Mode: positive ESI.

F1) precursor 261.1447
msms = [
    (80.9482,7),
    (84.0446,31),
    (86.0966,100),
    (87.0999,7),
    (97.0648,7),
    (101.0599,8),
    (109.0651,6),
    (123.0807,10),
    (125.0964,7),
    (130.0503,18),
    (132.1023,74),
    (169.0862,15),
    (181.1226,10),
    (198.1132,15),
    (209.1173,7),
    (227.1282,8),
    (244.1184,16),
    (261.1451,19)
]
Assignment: Ion C11H21N2O5+, likely [M+H]+ of C11H20N2O5; structure open. (p = 0.95). Elutes at 1.3 min.
Candidates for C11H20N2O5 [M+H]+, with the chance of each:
gamma-Glutamylleucine, CC(C)CC(NC(=O)CCC(N)C(=O)O)C(=O)O 13%
gamma-Glu-Ile, CCC(C)C(NC(=O)CCC(N)C(=O)O)C(=O)O 6%
other 81%
Peak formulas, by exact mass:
84.0446: C4H6NO+
86.0966: C5H12N+
97.0648: C6H9O+
101.0599: C5H9O2+
109.0651: C7H9O+
123.0807: C8H11O+
125.0964: C8H13O+
130.0503: C5H8NO3+
132.1023: C6H14NO2+
169.0862: C9H13O3+ loss of C2H8N2O2
198.1132: C10H16NO3+ loss of CH5NO2
244.1184: C11H18NO5+ loss of NH3
261.1451: C11H21N2O5+ (precursor)

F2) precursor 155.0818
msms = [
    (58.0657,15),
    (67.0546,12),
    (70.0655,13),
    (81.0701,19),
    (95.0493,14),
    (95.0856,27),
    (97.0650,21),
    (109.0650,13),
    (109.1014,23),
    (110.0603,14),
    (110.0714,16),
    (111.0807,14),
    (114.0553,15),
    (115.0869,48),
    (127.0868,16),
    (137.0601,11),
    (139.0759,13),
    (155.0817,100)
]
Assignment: Composition C7H11N2O2+; not identified further. (p = 1.00). Elutes at 1.5 min.
Peak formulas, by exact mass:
58.0657: C3H8N+ loss of C4H3NO2
67.0546: C5H7+ loss of C2H4N2O2
70.0655: C4H8N+ loss of C3H3NO2
81.0701: C6H9+ loss of CH2N2O2
95.0493: C6H7O+ loss of CH4N2O
97.0650: C6H9O+ loss of CH2N2O
110.0603: C6H8NO+ loss of CH3NO
114.0553: C5H8NO2+ loss of C2H3N
127.0868: C6H11N2O+ loss of CO
155.0817: C7H11N2O2+ (precursor)

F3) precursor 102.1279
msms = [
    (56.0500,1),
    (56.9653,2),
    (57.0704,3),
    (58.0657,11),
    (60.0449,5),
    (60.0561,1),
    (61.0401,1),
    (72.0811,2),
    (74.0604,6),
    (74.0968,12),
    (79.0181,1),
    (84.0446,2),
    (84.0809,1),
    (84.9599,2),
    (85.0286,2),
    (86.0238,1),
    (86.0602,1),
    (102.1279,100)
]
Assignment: Ion C6H16N+, likely [M+H]+ of C6H15N; structure open. (p = 0.90). Elutes at 1.7 min.
Candidates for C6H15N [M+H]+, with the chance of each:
Triethylamine, CCN(CC)CC 34%
other 66%
Peak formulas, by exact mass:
57.0704: C4H9+ loss of C2H7N
58.0657: C3H8N+ loss of C3H8
72.0811: C4H10N+ loss of C2H6
74.0968: C4H12N+ loss of C2H4
102.1279: C6H16N+ (precursor)

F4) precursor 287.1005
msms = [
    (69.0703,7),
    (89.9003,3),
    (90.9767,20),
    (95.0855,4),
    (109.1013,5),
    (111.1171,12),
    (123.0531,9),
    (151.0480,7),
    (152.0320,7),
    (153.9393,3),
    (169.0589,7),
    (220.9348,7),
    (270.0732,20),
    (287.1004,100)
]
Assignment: C13H16N2O4, seen as [M+Na]+; assigned to Phenylacetylglutamine, NC(=O)CCC(NC(=O)Cc1ccccc1)C(=O)O. (p = 0.90). Elutes at 2.1 min.
Candidates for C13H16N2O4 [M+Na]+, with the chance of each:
Phenylacetylglutamine, NC(=O)CCC(NC(=O)Cc1ccccc1)C(=O)O 90%
other 10%
Peak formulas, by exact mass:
69.0703: C5H9+
95.0855: C7H11+
109.1013: C8H13+
123.0531: C4H8N2NaO+
151.0480: C5H8N2NaO2+
152.0320: C5H7NNaO3+
169.0589: C5H10N2NaO3+
270.0732: C13H13NNaO4+ loss of NH3
287.1004: C13H16N2NaO4+ (precursor)

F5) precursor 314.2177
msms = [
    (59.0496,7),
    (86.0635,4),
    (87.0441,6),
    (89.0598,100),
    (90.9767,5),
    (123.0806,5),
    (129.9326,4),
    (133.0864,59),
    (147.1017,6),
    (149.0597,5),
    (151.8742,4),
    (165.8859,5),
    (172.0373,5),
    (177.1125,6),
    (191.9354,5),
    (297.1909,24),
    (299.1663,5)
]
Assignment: Ion C13H32NO7+, likely [M+NH4]+ of C13H28O7; structure open. Class: Organooxygen compounds. (p = 0.97). Elutes at 2.3 min.
Candidates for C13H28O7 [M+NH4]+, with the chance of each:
hexaethylene glycol monomethyl ether, COCCOCCOCCOCCOCCOCCO 30%
OCCCOCCOCCOCCOCCOCCO 25%
CC(O)COCCOCCOCCOCCOCCO 7%
other 38%
Peak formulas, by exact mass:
59.0496: C3H7O+
87.0441: C4H7O2+
89.0598: C4H9O2+
123.0806: C8H11O+
133.0864: C6H13O3+
147.1017: C7H15O3+
149.0597: C9H9O2+
297.1909: C13H29O7+ loss of NH3

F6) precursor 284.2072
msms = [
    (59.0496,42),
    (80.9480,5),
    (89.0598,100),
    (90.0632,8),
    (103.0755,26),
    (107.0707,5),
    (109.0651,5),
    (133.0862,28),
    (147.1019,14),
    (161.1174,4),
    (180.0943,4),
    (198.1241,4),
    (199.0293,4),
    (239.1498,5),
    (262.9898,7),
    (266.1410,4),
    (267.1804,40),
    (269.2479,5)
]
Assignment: Ion C12H30NO6+, likely [M+NH4]+ of C12H26O6; structure open. Class: Organooxygen compounds. (p = 0.97). Elutes at 2.4 min.
Candidates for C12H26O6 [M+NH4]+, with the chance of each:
CC(CO)OCC(C)OCCOCCOCCO (in silico) 5%
CC(O)COC(C)COCCOCCOCCO (in silico) 5%
COCCOCCOCCOCCOC(C)CO 3%
other 87%
Peak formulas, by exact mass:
59.0496: C3H7O+
89.0598: C4H9O2+
103.0755: C5H11O2+
107.0707: C4H11O3+
109.0651: C7H9O+
133.0862: C6H13O3+
147.1019: C7H15O3+
239.1498: C10H23O6+ loss of C2H7N
267.1804: C12H27O6+ loss of NH3

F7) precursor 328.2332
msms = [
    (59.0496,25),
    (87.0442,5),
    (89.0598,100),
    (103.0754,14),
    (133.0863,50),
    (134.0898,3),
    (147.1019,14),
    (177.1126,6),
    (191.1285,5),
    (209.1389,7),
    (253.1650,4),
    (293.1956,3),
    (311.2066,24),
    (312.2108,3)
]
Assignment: Ion C14H34NO7+, likely [M+NH4]+ of C14H30O7; structure open. (p = 0.97). Elutes at 2.5 min.
Candidates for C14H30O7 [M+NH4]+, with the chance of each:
OCCCOCCOCCOCCOCCOCCCO 10%
OCCCOCCCOCCOCCOCCOCCO (in silico) 5%
CC(O)COC(C)COCCOCCOCCOCCO (in silico) 4%
other 81%
Peak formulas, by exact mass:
59.0496: C3H7O+
87.0442: C4H7O2+
89.0598: C4H9O2+
103.0754: C5H11O2+
133.0863: C6H13O3+
147.1019: C7H15O3+
177.1126: C8H17O4+
209.1389: C9H21O5+
311.2066: C14H31O7+ loss of NH3

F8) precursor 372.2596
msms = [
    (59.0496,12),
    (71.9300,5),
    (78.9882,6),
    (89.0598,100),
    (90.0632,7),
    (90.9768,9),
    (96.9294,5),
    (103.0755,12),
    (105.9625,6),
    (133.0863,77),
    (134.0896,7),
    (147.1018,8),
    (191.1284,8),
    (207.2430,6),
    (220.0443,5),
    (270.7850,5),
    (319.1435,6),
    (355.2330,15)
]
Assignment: Ion C16H38NO8+, likely [M+NH4]+ of C16H34O8; structure open. Class: Organooxygen compounds. (p = 0.96). Elutes at 2.7 min.
Candidates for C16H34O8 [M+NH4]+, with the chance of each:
COCCOCCOCCOCCOCCOCCOCCOC 8%
CC(O)COC(C)COCCOCCOCCOCCOCCO (in silico) 6%
OCCCOCCOCCOCCOCCOCCOCCCO 4%
other 82%
Peak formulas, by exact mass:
59.0496: C3H7O+
89.0598: C4H9O2+
103.0755: C5H11O2+
133.0863: C6H13O3+
147.1018: C7H15O3+
191.1284: C9H19O4+
355.2330: C16H35O8+ loss of NH3

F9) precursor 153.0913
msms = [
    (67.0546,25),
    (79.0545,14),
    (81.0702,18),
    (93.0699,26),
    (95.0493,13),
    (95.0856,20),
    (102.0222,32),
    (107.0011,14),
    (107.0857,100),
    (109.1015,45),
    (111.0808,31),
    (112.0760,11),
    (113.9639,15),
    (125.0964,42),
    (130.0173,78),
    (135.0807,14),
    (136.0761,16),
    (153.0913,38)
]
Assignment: Composition C9H13O2+; not identified further. (p = 0.98). Elutes at 2.7 min.
Peak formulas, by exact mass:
67.0546: C5H7+ loss of C4H6O2
79.0545: C6H7+ loss of C3H6O2
81.0702: C6H9+ loss of C3H4O2
93.0699: C7H9+ loss of C2H4O2
95.0493: C6H7O+ loss of C3H6O
95.0856: C7H11+ loss of C2H2O2
107.0857: C8H11+ loss of CH2O2
109.1015: C8H13+ loss of CO2
111.0808: C7H11O+ loss of C2H2O
125.0964: C8H13O+ loss of CO
135.0807: C9H11O+ loss of H2O
153.0913: C9H13O2+ (precursor)

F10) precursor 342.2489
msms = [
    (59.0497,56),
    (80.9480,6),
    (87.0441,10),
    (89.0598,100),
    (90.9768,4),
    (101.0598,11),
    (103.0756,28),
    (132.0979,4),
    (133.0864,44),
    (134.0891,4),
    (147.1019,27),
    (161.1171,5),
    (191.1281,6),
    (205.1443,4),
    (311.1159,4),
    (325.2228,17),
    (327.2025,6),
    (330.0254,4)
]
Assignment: Ion C15H36NO7+, likely [M+NH4]+ of C15H32O7; structure open. (p = 0.98). Elutes at 2.8 min.
Candidates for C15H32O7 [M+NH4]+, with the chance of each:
CCOCCOCCOCCOCCOCCOCCOC 11%
COCCOCCCOCCOCCOCCOCCOC (in silico) 8%
OCCCOCCCOCCCOCCOCCOCCO (in silico) 3%
other 78%
Peak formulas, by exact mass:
59.0497: C3H7O+
87.0441: C4H7O2+
89.0598: C4H9O2+
101.0598: C5H9O2+
103.0756: C5H11O2+
133.0864: C6H13O3+
147.1019: C7H15O3+
161.1171: C8H17O3+
325.2228: C15H33O7+ loss of NH3

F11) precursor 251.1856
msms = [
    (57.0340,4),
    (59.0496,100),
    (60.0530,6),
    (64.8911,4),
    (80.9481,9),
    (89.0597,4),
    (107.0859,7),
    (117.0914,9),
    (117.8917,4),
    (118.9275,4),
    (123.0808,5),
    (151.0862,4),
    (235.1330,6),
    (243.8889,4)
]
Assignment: Ion C12H27O5+, likely [M+H]+ of C12H26O5; structure open. Class: Organooxygen compounds. (p = 0.95). Elutes at 2.8 min.
Candidates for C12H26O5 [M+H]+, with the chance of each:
Tetrapropylene glycol, CC(O)COC(C)COC(C)COC(C)CO 52%
CC(O)COC(C)COCC(C)OCC(C)O 5%
1-[2-[2-(2-hydroxypropoxy)propoxy]propoxy]propan-2-ol, CC(O)COCC(C)OCC(C)OCC(C)O 5%
CC(O)COCC(C)OC(C)COCC(C)O 5%
other 33%
Peak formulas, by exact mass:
59.0496: C3H7O+
89.0597: C4H9O2+
107.0859: C8H11+
117.0914: C6H13O2+
123.0808: C8H11O+

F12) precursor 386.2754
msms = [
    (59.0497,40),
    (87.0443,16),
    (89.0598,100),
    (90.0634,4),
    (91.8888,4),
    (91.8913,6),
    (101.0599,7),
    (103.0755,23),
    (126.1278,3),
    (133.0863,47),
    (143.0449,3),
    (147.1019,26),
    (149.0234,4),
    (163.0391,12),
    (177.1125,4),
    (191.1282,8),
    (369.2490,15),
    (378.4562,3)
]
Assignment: Ion C17H40NO8+, likely [M+NH4]+ of C17H36O8; structure open. (p = 0.98). Elutes at 2.8 min.
Peak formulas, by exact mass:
59.0497: C3H7O+
87.0443: C4H7O2+
89.0598: C4H9O2+
101.0599: C5H9O2+
103.0755: C5H11O2+
133.0863: C6H13O3+
147.1019: C7H15O3+
191.1282: C9H19O4+
369.2490: C17H37O8+ loss of NH3

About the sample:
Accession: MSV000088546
